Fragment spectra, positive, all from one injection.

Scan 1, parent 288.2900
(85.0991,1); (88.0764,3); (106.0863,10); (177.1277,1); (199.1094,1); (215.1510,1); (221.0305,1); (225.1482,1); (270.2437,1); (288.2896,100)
Ion formula C17H38NO2+; adduct and structure open. Confidence 0.97. Retention 5.4 min.
Peak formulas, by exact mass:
88.0764: C4H10NO+
106.0863: C4H12NO2+ (loss of C13H26)
288.2896: precursor
Chance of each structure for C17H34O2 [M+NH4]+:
Methyl hexadecanoate, CCCCCCCCCCCCCCCC(=O)OC (0.30)
FA 17:0, CCCCCCCCCCCCCCCCC(=O)O (0.18)
something else (0.52)

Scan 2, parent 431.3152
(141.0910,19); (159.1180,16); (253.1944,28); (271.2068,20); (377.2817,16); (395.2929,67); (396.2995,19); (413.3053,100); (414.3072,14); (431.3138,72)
Ion formula C27H43O4+; adduct and structure open. Class: Steroids and steroid derivatives. Confidence 1.00. Retention 4.2 min.
Peak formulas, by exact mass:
141.0910: C8H13O2+
253.1944: C19H25+ (loss of C8H18O4)
271.2068: C19H27O+ (loss of C8H16O3)
413.3053: C27H41O3+ (loss of H2O)
431.3138: precursor

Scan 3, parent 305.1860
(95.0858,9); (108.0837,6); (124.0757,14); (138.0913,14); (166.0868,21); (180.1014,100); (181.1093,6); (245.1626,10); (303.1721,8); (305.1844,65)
Ion formula C17H25N2O3+; adduct and structure open. Confidence 0.98. Retention 3.0 min.
Peak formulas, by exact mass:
95.0858: C7H11+
124.0757: C7H10NO+ (loss of C10H15NO2)
138.0913: C8H12NO+ (loss of C9H13NO2)
166.0868: C9H12NO2+ (loss of C8H13NO)
180.1014: C10H14NO2+ (loss of C7H11NO)
305.1844: precursor

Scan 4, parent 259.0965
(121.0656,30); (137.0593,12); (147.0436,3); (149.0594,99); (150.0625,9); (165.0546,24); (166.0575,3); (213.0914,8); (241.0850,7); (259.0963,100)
Best structure, with high confidence: O-Desmethylangolensin, CC(C(=O)c1ccc(O)cc1O)c1ccc(O)cc1 (C15H14O4, [M+H]+). Confidence 0.97. Retention 4.4 min.
Peak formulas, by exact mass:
121.0656: C8H9O+ (loss of C7H6O3)
137.0593: C8H9O2+ (loss of C7H6O2)
149.0594: C9H9O2+ (loss of C6H6O2)
165.0546: C9H9O3+ (loss of C6H6O)
213.0914: C14H13O2+ (loss of CH2O2)
259.0963: precursor
Chance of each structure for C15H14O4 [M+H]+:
O-Desmethylangolensin, CC(C(=O)c1ccc(O)cc1O)c1ccc(O)cc1 (0.97)
something else (0.03)

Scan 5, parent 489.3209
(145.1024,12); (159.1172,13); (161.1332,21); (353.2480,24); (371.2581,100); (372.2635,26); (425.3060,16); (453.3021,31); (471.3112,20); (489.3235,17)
Ion formula C29H45O6+; adduct and structure open. Confidence 0.98. Retention 4.2 min.
Peak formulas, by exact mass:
159.1172: C12H15+
161.1332: C12H17+
353.2480: C24H33O2+ (loss of C5H12O4)
371.2581: C24H35O3+ (loss of C5H10O3)
425.3060: C28H41O3+ (loss of CH2O2 + H2O)
471.3112: C29H43O5+ (loss of H2O)
489.3235: precursor

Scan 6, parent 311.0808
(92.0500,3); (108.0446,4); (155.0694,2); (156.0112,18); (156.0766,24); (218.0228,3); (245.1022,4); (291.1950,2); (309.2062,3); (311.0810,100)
C12H14N4O4S, seen as [M+H]+. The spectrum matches Sulfadimethoxine, c1cc(S(=O)(=O)Nc2cc(OC)nc(OC)n2)ccc1N (MSI level 2). Alternative with the same formula: Sulfadoxine (COc1ncnc(NS(=O)(=O)c2ccc(N)cc2)c1OC). Retention 3.2 min.
Peak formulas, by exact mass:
92.0500: C6H6N+
108.0446: C6H6NO+
156.0112: C6H6NO2S+ (loss of C6H9N3O2)
156.0766: C6H10N3O2+ (loss of C6H5NO2S)
218.0228: C6H8N3O4S+ (loss of C6H7N)
311.0810: precursor

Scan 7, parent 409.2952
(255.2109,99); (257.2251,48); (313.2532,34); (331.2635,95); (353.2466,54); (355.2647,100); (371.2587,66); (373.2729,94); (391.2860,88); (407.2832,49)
Ion formula C24H41O5+; adduct and structure open. Confidence 0.92. Retention 5.3 min.
Peak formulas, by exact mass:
313.2532: C22H33O+ (loss of C2H8O4)
331.2635: C22H35O2+ (loss of C2H6O3)
355.2647: C24H35O2+ (loss of 3 H2O)
373.2729: C24H37O3+ (loss of 2 H2O)
391.2860: C24H39O4+ (loss of H2O)

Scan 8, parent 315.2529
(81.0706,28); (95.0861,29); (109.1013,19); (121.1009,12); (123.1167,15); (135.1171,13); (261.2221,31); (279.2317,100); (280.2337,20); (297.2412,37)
Ion formula C18H35O4+; adduct and structure open. Confidence 1.00. Retention 5.8 min.
Peak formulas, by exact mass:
81.0706: C6H9+
95.0861: C7H11+
109.1013: C8H13+
121.1009: C9H13+ (loss of C9H22O4)
123.1167: C9H15+ (loss of C9H20O4)
135.1171: C10H15+ (loss of C8H20O4)
261.2221: C18H29O+ (loss of 3 H2O)
279.2317: C18H31O2+ (loss of 2 H2O)

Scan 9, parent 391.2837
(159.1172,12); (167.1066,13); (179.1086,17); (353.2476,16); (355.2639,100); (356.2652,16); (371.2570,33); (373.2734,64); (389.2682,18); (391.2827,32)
Ion formula C24H39O4+; adduct and structure open. Confidence 1.00. Retention 4.3 min.
Peak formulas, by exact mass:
159.1172: C12H15+
167.1066: C10H15O2+
355.2639: C24H35O2+ (loss of 2 H2O)
373.2734: C24H37O3+ (loss of H2O)
391.2827: precursor

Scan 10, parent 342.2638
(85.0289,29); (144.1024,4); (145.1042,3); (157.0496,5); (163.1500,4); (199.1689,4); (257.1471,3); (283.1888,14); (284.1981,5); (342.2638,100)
[M+H]+ of CAR 12:1, C19H35NO4 (rule-based lipid annotation). The chain is known only by its carbons and double bonds. Retention 5.3 min.
Peak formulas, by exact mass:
85.0289: C4H5O2+
144.1024: C7H14NO2+ (loss of C12H22O2)
157.0496: C7H9O4+ (loss of C12H27N)
199.1689: C12H23O2+ (loss of C7H13NO2)
342.2638: precursor

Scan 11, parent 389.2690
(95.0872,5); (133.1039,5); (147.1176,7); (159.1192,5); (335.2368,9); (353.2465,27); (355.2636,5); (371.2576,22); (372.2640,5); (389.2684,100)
Ion formula C24H37O4+; adduct and structure open. Class: Steroids and steroid derivatives. May be an in-source fragment. Confidence 1.00. Retention 5.2 min.
Peak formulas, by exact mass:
147.1176: C11H15+
335.2368: C24H31O+ (loss of 3 H2O)
353.2465: C24H33O2+ (loss of 2 H2O)
371.2576: C24H35O3+ (loss of H2O)
389.2684: precursor

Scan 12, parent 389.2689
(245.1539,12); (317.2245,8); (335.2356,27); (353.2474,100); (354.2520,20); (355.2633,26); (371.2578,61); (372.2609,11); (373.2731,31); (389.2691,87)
Ion formula C24H37O4+; adduct and structure open. Class: Steroids and steroid derivatives. Confidence 1.00. Retention 4.8 min.
Peak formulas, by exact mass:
245.1539: C16H21O2+ (loss of C8H16O2)
353.2474: C24H33O2+ (loss of 2 H2O)
371.2578: C24H35O3+ (loss of H2O)
389.2691: precursor

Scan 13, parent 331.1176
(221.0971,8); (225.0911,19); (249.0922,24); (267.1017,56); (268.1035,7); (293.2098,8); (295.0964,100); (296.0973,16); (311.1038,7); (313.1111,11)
Ion formula C18H19O6+; adduct and structure open. Another ion of the same compound would help confirm this. Confidence 0.94. Retention 3.0 min.
Peak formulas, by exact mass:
221.0971: C16H13O+ (loss of C2H6O5)
225.0911: C15H13O2+ (loss of C3H6O4)
267.1017: C17H15O3+ (loss of CH2O2 + H2O)
295.0964: C18H15O4+ (loss of 2 H2O)

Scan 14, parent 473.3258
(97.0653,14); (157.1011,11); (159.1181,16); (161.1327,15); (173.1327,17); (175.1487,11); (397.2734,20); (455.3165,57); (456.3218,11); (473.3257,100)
Ion formula C29H45O5+; adduct and structure open. Confidence 1.00. Retention 5.1 min.
Peak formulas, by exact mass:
97.0653: C6H9O+
157.1011: C12H13+
161.1327: C12H17+
173.1327: C13H17+
175.1487: C13H19+
397.2734: C26H37O3+ (loss of C3H8O2)
455.3165: C29H43O4+ (loss of H2O)
473.3257: precursor

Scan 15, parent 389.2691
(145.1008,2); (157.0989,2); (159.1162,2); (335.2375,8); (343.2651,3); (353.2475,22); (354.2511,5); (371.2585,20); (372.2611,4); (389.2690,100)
Ion formula C24H37O4+; adduct and structure open. Confidence 1.00. Retention 5.2 min.
Peak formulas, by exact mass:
145.1008: C11H13+
159.1162: C12H15+
335.2375: C24H31O+ (loss of 3 H2O)
353.2475: C24H33O2+ (loss of 2 H2O)
371.2585: C24H35O3+ (loss of H2O)
389.2690: precursor

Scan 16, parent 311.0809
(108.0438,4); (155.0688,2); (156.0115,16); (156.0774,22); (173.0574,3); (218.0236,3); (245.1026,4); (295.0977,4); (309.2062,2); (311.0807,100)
Formula C12H14N4O4S, ion [M+H]+. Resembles Sulfadimethoxine (COc1cc(NS(=O)(=O)c2ccc(N)cc2)nc(OC)n1) but not peak for peak; possibly an isomer. The isomer Sulfadoxine (COc1ncnc(NS(=O)(=O)c2ccc(N)cc2)c1OC) fits about as well. Retention 3.3 min.
Peak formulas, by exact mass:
108.0438: C6H6NO+
155.0688: C6H9N3O2+•
156.0115: C6H6NO2S+ (loss of C6H9N3O2)
156.0774: C6H10N3O2+ (loss of C6H5NO2S)
218.0236: C6H8N3O4S+ (loss of C6H7N)
245.1026: C12H13N4O2+ (loss of H2O2S)
311.0807: precursor

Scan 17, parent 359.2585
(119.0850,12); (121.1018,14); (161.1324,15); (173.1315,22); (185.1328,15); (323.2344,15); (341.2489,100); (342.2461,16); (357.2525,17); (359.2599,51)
Ion formula C23H35O3+; adduct and structure open. Confidence 0.90. Retention 4.0 min.
Peak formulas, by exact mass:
119.0850: C9H11+
121.1018: C9H13+
161.1324: C12H17+ (loss of C11H18O3)
185.1328: C14H17+ (loss of C9H18O3)
341.2489: C23H33O2+ (loss of H2O)
359.2599: precursor

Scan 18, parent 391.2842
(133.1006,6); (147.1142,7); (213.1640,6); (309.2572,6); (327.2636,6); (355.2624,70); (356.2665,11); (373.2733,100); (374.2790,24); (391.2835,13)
Ion formula C24H39O4+; adduct and structure open. Confidence 1.00. Retention 5.3 min.
Peak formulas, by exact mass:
133.1006: C10H13+
213.1640: C16H21+ (loss of C8H18O4)
309.2572: C23H33+ (loss of CH6O4)
355.2624: C24H35O2+ (loss of 2 H2O)
373.2733: C24H37O3+ (loss of H2O)
391.2835: precursor

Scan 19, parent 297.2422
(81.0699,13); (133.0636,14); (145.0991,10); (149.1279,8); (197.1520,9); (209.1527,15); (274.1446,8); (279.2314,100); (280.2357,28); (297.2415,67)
Ion formula C18H33O3+; adduct and structure open. Confidence 0.98. Retention 5.8 min.
Peak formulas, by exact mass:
81.0699: C6H9+
279.2314: C18H31O2+ (loss of H2O)
297.2415: precursor

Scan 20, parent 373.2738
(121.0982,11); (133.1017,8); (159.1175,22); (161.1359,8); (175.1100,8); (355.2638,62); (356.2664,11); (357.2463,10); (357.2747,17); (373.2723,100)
Ion formula C24H37O3+; adduct and structure open. Class: Steroids and steroid derivatives. Confidence 1.00. Retention 5.7 min.
Peak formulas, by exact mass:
133.1017: C10H13+
159.1175: C12H15+
355.2638: C24H35O2+ (loss of H2O)
373.2723: precursor

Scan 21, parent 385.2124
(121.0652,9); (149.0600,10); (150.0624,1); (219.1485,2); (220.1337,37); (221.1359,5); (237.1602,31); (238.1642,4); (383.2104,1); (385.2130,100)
Ion formula C22H29N2O4+; adduct and structure open. Confidence 0.99. Retention 3.1 min.
Peak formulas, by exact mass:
121.0652: C8H9O+
149.0600: C9H9O2+
219.1485: C13H19N2O+ (loss of C9H10O3)
220.1337: C13H18NO2+ (loss of C9H11NO2)
237.1602: C13H21N2O2+ (loss of C9H8O2)

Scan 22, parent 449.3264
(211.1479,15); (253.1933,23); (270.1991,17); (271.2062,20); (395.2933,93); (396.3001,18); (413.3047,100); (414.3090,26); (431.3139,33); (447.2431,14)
Ion formula C27H45O5+; adduct and structure open. Confidence 0.99. Retention 4.1 min.
Peak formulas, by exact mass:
211.1479: C16H19+
271.2062: C19H27O+ (loss of C8H18O4)
395.2933: C27H39O2+ (loss of 3 H2O)
413.3047: C27H41O3+ (loss of 2 H2O)
Chance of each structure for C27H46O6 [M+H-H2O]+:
CC(CCCC(C)C1C(O)CC2C3C(O)CC4CC(O)CCC4(C)C3CC(O)C21C)C(=O)O (0.10)
something else (0.90)

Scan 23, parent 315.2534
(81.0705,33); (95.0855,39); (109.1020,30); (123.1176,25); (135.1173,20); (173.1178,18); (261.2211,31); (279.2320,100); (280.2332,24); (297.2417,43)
Ion formula C18H35O4+; adduct and structure open. Confidence 1.00. Retention 5.8 min.
Peak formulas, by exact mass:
81.0705: C6H9+
95.0855: C7H11+
109.1020: C8H13+
123.1176: C9H15+ (loss of C9H20O4)
135.1173: C10H15+ (loss of C8H20O4)
173.1178: C9H17O3+ (loss of C9H18O)
261.2211: C18H29O+ (loss of 3 H2O)
279.2320: C18H31O2+ (loss of 2 H2O)
297.2417: C18H33O3+ (loss of H2O)

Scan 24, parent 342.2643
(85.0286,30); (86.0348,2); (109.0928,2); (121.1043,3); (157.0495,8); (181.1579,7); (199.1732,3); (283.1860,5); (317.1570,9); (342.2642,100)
Ion formula C19H36NO4+; adduct and structure open. Confidence 0.99. Retention 5.3 min.
Peak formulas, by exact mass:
85.0286: C4H5O2+
157.0495: C7H9O4+ (loss of C12H27N)
181.1579: C12H21O+ (loss of C7H15NO3)
342.2642: precursor

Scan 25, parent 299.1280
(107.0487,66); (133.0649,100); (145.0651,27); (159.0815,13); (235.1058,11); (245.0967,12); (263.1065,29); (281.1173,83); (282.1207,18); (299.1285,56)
Level 3: C18H18O4 | [M+H]+ | Enterolactone or isomer | O=C1OCC(Cc2cccc(O)c2)C1Cc1cccc(O)c1. Retention 4.1 min.
Peak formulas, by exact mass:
107.0487: C7H7O+ (loss of C11H12O3)
133.0649: C9H9O+ (loss of C9H10O3)
145.0651: C10H9O+ (loss of C8H10O3)
159.0815: C11H11O+ (loss of C7H8O3)
245.0967: C18H13O+ (loss of 3 H2O)
263.1065: C18H15O2+ (loss of 2 H2O)
281.1173: C18H17O3+ (loss of H2O)
299.1285: precursor

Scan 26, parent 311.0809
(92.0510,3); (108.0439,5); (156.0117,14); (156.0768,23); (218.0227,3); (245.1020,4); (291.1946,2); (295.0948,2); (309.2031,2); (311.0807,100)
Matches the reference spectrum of Sulfadimethoxine. Formula C12H14N4O4S, ion [M+H]+, structure COc1cc(NS(=O)(=O)c2ccc(N)cc2)nc(OC)n1. The spectrum does not separate it from Sulfadoxine (COc1ncnc(NS(=O)(=O)c2ccc(N)cc2)c1OC). Retention 3.2 min.
Peak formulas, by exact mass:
108.0439: C6H6NO+
156.0117: C6H6NO2S+ (loss of C6H9N3O2)
156.0768: C6H10N3O2+ (loss of C6H5NO2S)
218.0227: C6H8N3O4S+ (loss of C6H7N)
311.0807: precursor

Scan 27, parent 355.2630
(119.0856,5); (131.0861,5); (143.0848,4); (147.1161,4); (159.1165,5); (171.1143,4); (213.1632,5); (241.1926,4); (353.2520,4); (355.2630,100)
Ion formula C24H35O2+; adduct and structure open. Confidence 0.99. Retention 4.4 min.
Peak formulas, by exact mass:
119.0856: C9H11+
131.0861: C10H11+
143.0848: C11H11+
147.1161: C11H15+
159.1165: C12H15+ (loss of C12H20O2)
213.1632: C16H21+ (loss of C8H14O2)
355.2630: precursor

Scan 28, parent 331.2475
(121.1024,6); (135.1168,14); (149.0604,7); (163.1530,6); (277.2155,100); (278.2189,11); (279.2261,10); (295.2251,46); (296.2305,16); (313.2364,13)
C18H35O5+; most likely C18H34O5 as [M+H]+. No structure assigned. Confidence 0.95. Retention 5.4 min.
Peak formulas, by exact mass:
135.1168: C10H15+ (loss of C8H20O5)
149.0604: C9H9O2+ (loss of C9H26O3)
277.2155: C18H29O2+ (loss of 3 H2O)
313.2364: C18H33O4+ (loss of H2O)

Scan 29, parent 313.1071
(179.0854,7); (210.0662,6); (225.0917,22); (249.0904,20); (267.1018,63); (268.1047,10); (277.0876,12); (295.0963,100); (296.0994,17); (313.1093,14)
Ion formula C18H17O5+; adduct and structure open. Confidence 1.00. Retention 3.0 min.
Peak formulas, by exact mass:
179.0854: C14H11+ (loss of C4H6O5)
225.0917: C15H13O2+ (loss of C3H4O3)
249.0904: C17H13O2+ (loss of CH2O2 + H2O)
267.1018: C17H15O3+ (loss of CH2O2)
295.0963: C18H15O4+ (loss of H2O)
313.1093: precursor

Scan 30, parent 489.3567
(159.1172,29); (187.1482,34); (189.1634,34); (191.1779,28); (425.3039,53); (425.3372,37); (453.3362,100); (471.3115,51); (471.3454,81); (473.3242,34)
Ion formula C30H49O5+; adduct and structure open. Class: Prenol lipids. Confidence 1.00. Retention 5.5 min.
Peak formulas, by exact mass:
159.1172: C12H15+
187.1482: C14H19+
189.1634: C14H21+
425.3039: C28H41O3+ (loss of C2H8O2)
453.3362: C30H45O3+ (loss of 2 H2O)
471.3454: C30H47O4+ (loss of H2O)

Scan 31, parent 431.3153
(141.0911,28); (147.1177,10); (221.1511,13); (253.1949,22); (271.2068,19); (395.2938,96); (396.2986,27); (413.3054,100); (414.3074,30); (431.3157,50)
Ion formula C27H43O4+; adduct and structure open. Confidence 1.00. Retention 4.2 min.
Peak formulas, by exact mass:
141.0911: C8H13O2+
147.1177: C11H15+
253.1949: C19H25+ (loss of C8H18O4)
271.2068: C19H27O+ (loss of C8H16O3)
395.2938: C27H39O2+ (loss of 2 H2O)
413.3054: C27H41O3+ (loss of H2O)
431.3157: precursor

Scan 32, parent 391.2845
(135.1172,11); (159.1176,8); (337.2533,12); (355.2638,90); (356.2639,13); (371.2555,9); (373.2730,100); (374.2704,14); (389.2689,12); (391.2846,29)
Ion formula C24H39O4+; adduct and structure open. Class: Steroids and steroid derivatives. Confidence 1.00. Retention 4.5 min.
Peak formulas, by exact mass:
135.1172: C10H15+
159.1176: C12H15+
337.2533: C24H33O+ (loss of 3 H2O)
355.2638: C24H35O2+ (loss of 2 H2O)
373.2730: C24H37O3+ (loss of H2O)
391.2846: precursor

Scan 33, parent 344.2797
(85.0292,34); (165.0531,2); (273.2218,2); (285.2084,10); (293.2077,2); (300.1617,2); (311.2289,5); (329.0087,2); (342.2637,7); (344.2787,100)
Ion formula C19H38NO4+; adduct and structure open. Confidence 1.00. Retention 5.6 min.
Peak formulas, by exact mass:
85.0292: C4H5O2+
273.2218: C19H29O+ (loss of H9NO3)
344.2787: precursor

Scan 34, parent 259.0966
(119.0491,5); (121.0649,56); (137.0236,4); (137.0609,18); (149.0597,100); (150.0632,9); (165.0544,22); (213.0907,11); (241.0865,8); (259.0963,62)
Best structure, with high confidence: O-Desmethylangolensin, CC(C(=O)c1ccc(O)cc1O)c1ccc(O)cc1 (C15H14O4, [M+H]+). Class: Stilbenes. Confidence 0.97. Retention 4.4 min.
Peak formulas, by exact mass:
119.0491: C8H7O+ (loss of C7H8O3)
121.0649: C8H9O+ (loss of C7H6O3)
137.0236: C7H5O3+ (loss of C8H10O)
149.0597: C9H9O2+ (loss of C6H6O2)
165.0544: C9H9O3+ (loss of C6H6O)
213.0907: C14H13O2+ (loss of CH2O2)
241.0865: C15H13O3+ (loss of H2O)
259.0963: precursor
Chance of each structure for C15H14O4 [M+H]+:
O-Desmethylangolensin, CC(C(=O)c1ccc(O)cc1O)c1ccc(O)cc1 (0.97)
something else (0.03)

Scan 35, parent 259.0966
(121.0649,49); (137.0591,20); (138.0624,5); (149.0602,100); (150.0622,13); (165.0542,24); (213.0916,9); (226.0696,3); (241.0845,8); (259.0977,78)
Best structure, with high confidence: O-Desmethylangolensin, CC(C(=O)c1ccc(O)cc1O)c1ccc(O)cc1 (C15H14O4, [M+H]+). Confidence 0.95. Retention 4.3 min.
Peak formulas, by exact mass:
121.0649: C8H9O+ (loss of C7H6O3)
137.0591: C8H9O2+ (loss of C7H6O2)
149.0602: C9H9O2+ (loss of C6H6O2)
165.0542: C9H9O3+ (loss of C6H6O)
213.0916: C14H13O2+ (loss of CH2O2)
259.0977: precursor
Chance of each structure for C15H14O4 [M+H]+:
O-Desmethylangolensin, CC(C(=O)c1ccc(O)cc1O)c1ccc(O)cc1 (0.95)
something else (0.05)

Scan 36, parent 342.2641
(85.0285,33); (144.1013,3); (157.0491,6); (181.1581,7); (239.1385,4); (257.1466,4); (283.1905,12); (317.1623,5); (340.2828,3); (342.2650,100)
[M+H]+ of CAR 12:1, C19H35NO4 (rule-based lipid annotation). Retention 5.3 min.
Peak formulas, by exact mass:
85.0285: C4H5O2+
144.1013: C7H14NO2+ (loss of C12H22O2)
157.0491: C7H9O4+ (loss of C12H27N)
181.1581: C12H21O+ (loss of C7H15NO3)
283.1905: C16H27O4+ (loss of C3H9N)
342.2650: precursor

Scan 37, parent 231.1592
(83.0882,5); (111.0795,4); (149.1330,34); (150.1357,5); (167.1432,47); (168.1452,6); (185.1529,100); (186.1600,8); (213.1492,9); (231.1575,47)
C12H23O4+; most likely C12H22O4 as [M+H]+. No structure assigned. Confidence 0.98. Retention 4.4 min.
Peak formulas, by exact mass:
149.1330: C11H17+ (loss of CH6O4)
167.1432: C11H19O+ (loss of CH2O2 + H2O)
185.1529: C11H21O2+ (loss of CH2O2)
213.1492: C12H21O3+ (loss of H2O)
231.1575: precursor

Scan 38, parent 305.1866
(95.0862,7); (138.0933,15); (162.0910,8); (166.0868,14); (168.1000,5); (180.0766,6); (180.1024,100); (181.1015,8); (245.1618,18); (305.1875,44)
Ion formula C17H25N2O3+; adduct and structure open. Confidence 0.98. Retention 3.1 min.
Peak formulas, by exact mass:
95.0862: C7H11+
162.0910: C10H12NO+ (loss of C7H13NO2)
166.0868: C9H12NO2+ (loss of C8H13NO)
180.1024: C10H14NO2+ (loss of C7H11NO)
181.1015: C14H13+ (loss of C3H12N2O3)
305.1875: precursor

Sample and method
Organism or sample type: Mus musculus
Mass spectrometer: Bruker impact HD (Q-TOF)
This injection: time: embryonic day 17.5; material: cecum
Study: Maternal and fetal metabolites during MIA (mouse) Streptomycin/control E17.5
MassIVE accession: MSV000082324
